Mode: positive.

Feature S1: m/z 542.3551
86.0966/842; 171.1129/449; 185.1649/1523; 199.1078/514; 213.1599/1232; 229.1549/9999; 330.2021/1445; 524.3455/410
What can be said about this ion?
Likely formula C26H47N5O7 ([M+H]+, ion C26H48N5O7+). RT 176 s.
Assigned peaks: 86.0966 C5H12N+; 171.1129 C8H15N2O2+; 185.1649 C10H21N2O+; 199.1078 C9H15N2O3+; 213.1599 C11H21N2O2+; 229.1549 C11H21N2O3+; 330.2021 C15H28N3O5+; 524.3455 C26H46N5O6+ loss of H2O

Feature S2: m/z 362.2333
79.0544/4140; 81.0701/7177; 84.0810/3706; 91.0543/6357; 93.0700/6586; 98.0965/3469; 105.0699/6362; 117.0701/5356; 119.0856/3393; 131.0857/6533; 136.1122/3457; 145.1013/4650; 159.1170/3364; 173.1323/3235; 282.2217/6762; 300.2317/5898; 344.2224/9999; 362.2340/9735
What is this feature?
Likely formula C21H31NO4 ([M+H]+, ion C21H32NO4+). RT 177 s.
Assigned peaks: 79.0544 C6H7+; 81.0701 C6H9+; 84.0810 C5H10N+; 91.0543 C7H7+; 93.0700 C7H9+; 98.0965 C6H12N+; 105.0699 C8H9+; 117.0701 C9H9+; 119.0856 C9H11+; 131.0857 C10H11+; 136.1122 C9H14N+; 145.1013 C11H13+; 159.1170 C12H15+; 173.1323 C13H17+; 282.2217 C20H28N+ loss of CH4O4; 300.2317 C20H30NO+ loss of CH2O3; 344.2224 C21H30NO3+ loss of H2O; 362.2340 precursor

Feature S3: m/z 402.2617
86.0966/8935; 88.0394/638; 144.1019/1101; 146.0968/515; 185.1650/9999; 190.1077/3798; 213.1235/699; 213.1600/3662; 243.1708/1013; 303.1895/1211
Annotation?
Likely formula C19H35N3O6 ([M+H]+, ion C19H36N3O6+). RT 178 s.
Assigned peaks: 86.0966 C5H12N+; 88.0394 C3H6NO2+; 144.1019 C7H14NO2+; 146.0968 C10H12N+; 185.1650 C10H21N2O+; 190.1077 C8H16NO4+; 213.1235 C10H17N2O3+; 213.1600 C11H21N2O2+; 243.1708 C12H23N2O3+

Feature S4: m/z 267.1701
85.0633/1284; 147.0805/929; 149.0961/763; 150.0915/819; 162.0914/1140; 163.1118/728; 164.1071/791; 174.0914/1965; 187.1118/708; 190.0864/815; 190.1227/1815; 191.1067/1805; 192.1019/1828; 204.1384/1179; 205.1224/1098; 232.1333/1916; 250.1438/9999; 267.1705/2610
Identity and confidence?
Ion formula probably C14H23N2O3+. RT 178 s.
Assigned peaks: 147.0805 C10H11O+; 149.0961 C10H13O+; 150.0915 C9H12NO+; 162.0914 C10H12NO+; 163.1118 C11H15O+; 164.1071 C10H14NO+; 174.0914 C11H12NO+ loss of C3H11NO2; 187.1118 C13H15O+ loss of CH8N2O2; 190.0864 C11H12NO2+ loss of C3H11NO; 190.1227 C12H16NO+ loss of C2H7NO2; 191.1067 C12H15O2+ loss of C2H8N2O; 192.1019 C11H14NO2+ loss of C3H9NO; 204.1384 C13H18NO+ loss of CH5NO2; 205.1224 C13H17O2+ loss of CH6N2O; 232.1333 C14H18NO2+ loss of H2O + NH3; 250.1438 C14H20NO3+ loss of NH3; 267.1705 precursor

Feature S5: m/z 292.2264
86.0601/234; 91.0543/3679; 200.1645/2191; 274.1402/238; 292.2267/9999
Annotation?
Likely formula C18H30NO2 ([M]+, ion C18H30NO2+). RT 179 s.
Assigned peaks: 86.0601 C4H8NO+; 91.0543 C7H7+; 200.1645 C11H22NO2+ loss of C7H8; 292.2267 precursor
Ranked candidates for C18H30NO2 [M]+: C[N+](C)(CCCCCCCCC(=O)O)Cc1ccccc1 (in silico), p=0.13; other, p=0.87

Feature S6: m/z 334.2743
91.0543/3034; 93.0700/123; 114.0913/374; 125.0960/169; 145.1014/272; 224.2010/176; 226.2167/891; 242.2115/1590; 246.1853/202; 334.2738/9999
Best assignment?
Likely formula C21H36NO2 ([M]+, ion C21H36NO2+). RT 179 s.
Assigned peaks: 91.0543 C7H7+; 93.0700 C7H9+; 114.0913 C6H12NO+; 125.0960 C8H13O+; 145.1014 C11H13+; 224.2010 C14H26NO+; 226.2167 C14H28NO+; 242.2115 C14H28NO2+ loss of C7H8; 246.1853 C16H24NO+ loss of C5H12O; 334.2738 precursor
Ranked candidates for C21H36NO2 [M]+: C[N+](C)(CCCCCCCCCCCC(=O)O)Cc1ccccc1 (in silico), p=0.23; other, p=0.77

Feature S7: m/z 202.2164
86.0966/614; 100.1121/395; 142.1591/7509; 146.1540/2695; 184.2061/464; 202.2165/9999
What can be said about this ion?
Likely formula C12H27NO ([M+H]+, ion C12H28NO+). RT 180 s.
Assigned peaks: 86.0966 C5H12N+; 100.1121 C6H14N+; 142.1591 C9H20N+ loss of C3H8O; 146.1540 C8H20NO+ loss of C4H8; 184.2061 C12H26N+ loss of H2O; 202.2165 precursor

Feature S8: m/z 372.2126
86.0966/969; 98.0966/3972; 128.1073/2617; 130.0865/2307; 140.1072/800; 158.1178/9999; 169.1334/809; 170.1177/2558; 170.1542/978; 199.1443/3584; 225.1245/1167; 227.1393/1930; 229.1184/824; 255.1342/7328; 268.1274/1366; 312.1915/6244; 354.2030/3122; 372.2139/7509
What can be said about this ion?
Likely formula C17H29N3O6 ([M+H]+, ion C17H30N3O6+). RT 184 s.
Assigned peaks: 86.0966 C5H12N+; 98.0966 C6H12N+; 128.1073 C7H14NO+; 130.0865 C6H12NO2+; 140.1072 C8H14NO+; 158.1178 C8H16NO2+; 169.1334 C9H17N2O+; 170.1177 C9H16NO2+; 170.1542 C10H20NO+; 199.1443 C10H19N2O2+; 225.1245 C11H17N2O3+; 227.1393 C11H19N2O3+; 229.1184 C10H17N2O4+; 255.1342 C12H19N2O4+; 312.1915 C15H26N3O4+ loss of C2H4O2; 354.2030 C17H28N3O5+ loss of H2O; 372.2139 precursor

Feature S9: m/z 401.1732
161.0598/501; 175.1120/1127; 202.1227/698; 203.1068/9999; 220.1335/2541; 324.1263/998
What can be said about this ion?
Unknown. RT 185 s.

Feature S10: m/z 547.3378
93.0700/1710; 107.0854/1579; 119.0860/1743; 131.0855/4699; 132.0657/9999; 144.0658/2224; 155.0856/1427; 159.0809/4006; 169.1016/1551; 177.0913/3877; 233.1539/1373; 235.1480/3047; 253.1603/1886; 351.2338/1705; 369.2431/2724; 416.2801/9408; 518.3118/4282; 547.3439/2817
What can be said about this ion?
Ion formula C30H47N2O7+; adduct and structure open. RT 187 s.
Assigned peaks: 93.0700 C7H9+; 107.0854 C8H11+; 119.0860 C9H11+; 131.0855 C10H11+; 132.0657 C5H10NO3+; 144.0658 C6H10NO3+; 155.0856 C12H11+; 159.0809 C11H11O+; 169.1016 C13H13+; 177.0913 C11H13O2+; 233.1539 C15H21O2+; 235.1480 C18H19+; 253.1603 C18H21O+; 351.2338 C24H31O2+; 369.2431 C24H33O3+; 416.2801 C25H38NO4+; 518.3118 C29H44NO7+ loss of CH3N; 547.3439 precursor

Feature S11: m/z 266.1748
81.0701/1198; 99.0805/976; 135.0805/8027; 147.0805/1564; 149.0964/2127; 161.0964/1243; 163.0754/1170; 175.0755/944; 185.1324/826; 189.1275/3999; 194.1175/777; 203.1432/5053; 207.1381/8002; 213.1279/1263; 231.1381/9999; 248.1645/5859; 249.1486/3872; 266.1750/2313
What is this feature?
Ion formula C15H24NO3+; adduct and structure open. RT 187 s.
Assigned peaks: 81.0701 C6H9+; 99.0805 C6H11O+; 135.0805 C9H11O+; 147.0805 C10H11O+; 149.0964 C10H13O+; 161.0964 C11H13O+; 163.0754 C10H11O2+; 185.1324 C14H17+ loss of CH7NO3; 189.1275 C13H17O+ loss of C2H7NO2; 194.1175 C11H16NO2+ loss of C4H8O; 203.1432 C14H19O+ loss of CH5NO2; 207.1381 C13H19O2+ loss of C2H5NO; 213.1279 C15H17O+ loss of 2 H2O + NH3; 231.1381 C15H19O2+ loss of H2O + NH3; 248.1645 C15H22NO2+ loss of H2O; 249.1486 C15H21O3+ loss of NH3; 266.1750 precursor

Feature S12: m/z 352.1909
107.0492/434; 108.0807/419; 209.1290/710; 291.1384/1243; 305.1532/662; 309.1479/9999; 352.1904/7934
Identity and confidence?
Ion formula probably C22H26NO3+. RT 188 s.
Assigned peaks: 107.0492 C7H7O+; 108.0807 C7H10N+; 291.1384 C20H19O2+ loss of C2H7NO; 305.1532 C21H21O2+ loss of CH5NO; 309.1479 C20H21O3+ loss of C2H5N; 352.1904 precursor

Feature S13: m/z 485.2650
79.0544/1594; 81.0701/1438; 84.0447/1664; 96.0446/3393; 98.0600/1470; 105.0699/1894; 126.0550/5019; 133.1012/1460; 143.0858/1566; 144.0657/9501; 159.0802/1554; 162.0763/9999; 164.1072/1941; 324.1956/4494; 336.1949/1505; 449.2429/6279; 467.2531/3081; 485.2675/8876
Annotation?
Ion formula C27H37N2O6+; adduct and structure open. RT 188 s.
Assigned peaks: 79.0544 C6H7+; 81.0701 C6H9+; 84.0447 C4H6NO+; 96.0446 C5H6NO+; 98.0600 C5H8NO+; 105.0699 C8H9+; 126.0550 C6H8NO2+; 133.1012 C10H13+; 143.0858 C11H11+; 144.0657 C6H10NO3+; 159.0802 C11H11O+; 162.0763 C6H12NO4+; 164.1072 C10H14NO+; 324.1956 C21H26NO2+; 336.1949 C22H26NO2+; 449.2429 C27H33N2O4+ loss of 2 H2O; 467.2531 C27H35N2O5+ loss of H2O; 485.2675 precursor

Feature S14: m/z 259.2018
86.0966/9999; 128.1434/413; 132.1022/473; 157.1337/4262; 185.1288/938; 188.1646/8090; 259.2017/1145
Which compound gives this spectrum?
Likely formula C13H26N2O3 ([M+H]+, ion C13H27N2O3+). Class: Carboxylic acids and derivatives. RT 190 s.
Assigned peaks: 86.0966 C5H12N+; 128.1434 C8H18N+; 132.1022 C6H14NO2+; 157.1337 C8H17N2O+; 185.1288 C9H17N2O2+ loss of C4H10O; 188.1646 C10H22NO2+ loss of C3H5NO; 259.2017 precursor

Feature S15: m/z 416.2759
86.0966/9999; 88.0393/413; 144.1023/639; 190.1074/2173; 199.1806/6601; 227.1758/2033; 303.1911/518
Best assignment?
Likely formula C20H37N3O6 ([M+H]+, ion C20H38N3O6+). Class: Polypeptides. RT 190 s.
Assigned peaks: 86.0966 C5H12N+; 88.0393 C3H6NO2+; 144.1023 C7H14NO2+; 190.1074 C8H16NO4+; 199.1806 C11H23N2O+; 227.1758 C12H23N2O2+; 303.1911 C14H27N2O5+

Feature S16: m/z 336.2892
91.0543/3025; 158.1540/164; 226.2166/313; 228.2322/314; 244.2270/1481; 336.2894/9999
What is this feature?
Likely formula C21H38NO2 ([M]+, ion C21H38NO2+). Class: Benzene and substituted derivatives. RT 195 s.
Assigned peaks: 91.0543 C7H7+; 158.1540 C9H20NO+; 226.2166 C14H28NO+; 228.2322 C14H30NO+; 244.2270 C14H30NO2+ loss of C7H8; 336.2894 precursor
Ranked candidates for C21H38NO2 [M]+: C[N+](C)(CCCCCCCCCCC(O)CO)Cc1ccccc1 (in silico), p=0.18; other, p=0.82

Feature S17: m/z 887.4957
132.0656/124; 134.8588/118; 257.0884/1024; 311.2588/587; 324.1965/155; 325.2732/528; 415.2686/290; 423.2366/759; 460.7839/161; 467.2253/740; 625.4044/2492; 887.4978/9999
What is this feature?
No confident match or formula. RT 196 s.

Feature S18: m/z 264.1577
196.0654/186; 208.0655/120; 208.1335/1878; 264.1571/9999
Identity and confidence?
Ion formula C13H23NNaO3+; adduct and structure open. Another ion of the same compound would help confirm this. RT 197 s.
Assigned peaks: 208.1335 C12H18NO2+ loss of CH5NaO; 264.1571 precursor

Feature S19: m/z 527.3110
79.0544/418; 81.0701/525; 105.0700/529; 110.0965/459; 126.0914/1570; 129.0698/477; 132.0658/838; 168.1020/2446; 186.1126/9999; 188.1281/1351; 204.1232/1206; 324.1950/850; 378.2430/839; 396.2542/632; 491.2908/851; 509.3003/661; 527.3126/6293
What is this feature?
Ion formula C30H43N2O6+; adduct and structure open. RT 200 s.
Assigned peaks: 79.0544 C6H7+; 81.0701 C6H9+; 105.0700 C8H9+; 110.0965 C7H12N+; 126.0914 C7H12NO+; 129.0698 C10H9+; 132.0658 C5H10NO3+; 168.1020 C9H14NO2+; 186.1126 C9H16NO3+; 188.1281 C9H18NO3+; 204.1232 C9H18NO4+; 324.1950 C21H26NO2+; 378.2430 C25H32NO2+; 396.2542 C25H34NO3+; 491.2908 C30H39N2O4+ loss of 2 H2O; 509.3003 C30H41N2O5+ loss of H2O; 527.3126 precursor

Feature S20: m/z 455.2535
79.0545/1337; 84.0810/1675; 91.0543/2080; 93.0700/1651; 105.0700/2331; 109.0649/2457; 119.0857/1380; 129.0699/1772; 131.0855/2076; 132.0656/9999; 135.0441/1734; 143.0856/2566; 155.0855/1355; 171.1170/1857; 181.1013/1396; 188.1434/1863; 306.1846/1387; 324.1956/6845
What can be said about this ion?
Ion formula C26H35N2O5+; adduct and structure open. Another ion of the same compound would help confirm this. RT 200 s.
Assigned peaks: 79.0545 C6H7+; 84.0810 C5H10N+; 91.0543 C7H7+; 93.0700 C7H9+; 105.0700 C8H9+; 109.0649 C7H9O+; 119.0857 C9H11+; 129.0699 C10H9+; 131.0855 C10H11+; 132.0656 C5H10NO3+; 135.0441 C8H7O2+; 143.0856 C11H11+; 155.0855 C12H11+; 171.1170 C13H15+; 181.1013 C14H13+; 188.1434 C13H18N+; 306.1846 C21H24NO+; 324.1956 C21H26NO2+

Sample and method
Sample origin: Amycolatopsis
Mass spectrometer: Q-Exactive
Preparation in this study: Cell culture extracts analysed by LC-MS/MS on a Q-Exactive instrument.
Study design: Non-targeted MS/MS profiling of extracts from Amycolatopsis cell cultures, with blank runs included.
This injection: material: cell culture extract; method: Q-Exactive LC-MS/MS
Data set: Amycolatopsis Extracts
Tags: Amycolatopsis, LC-MS/MS, extracts
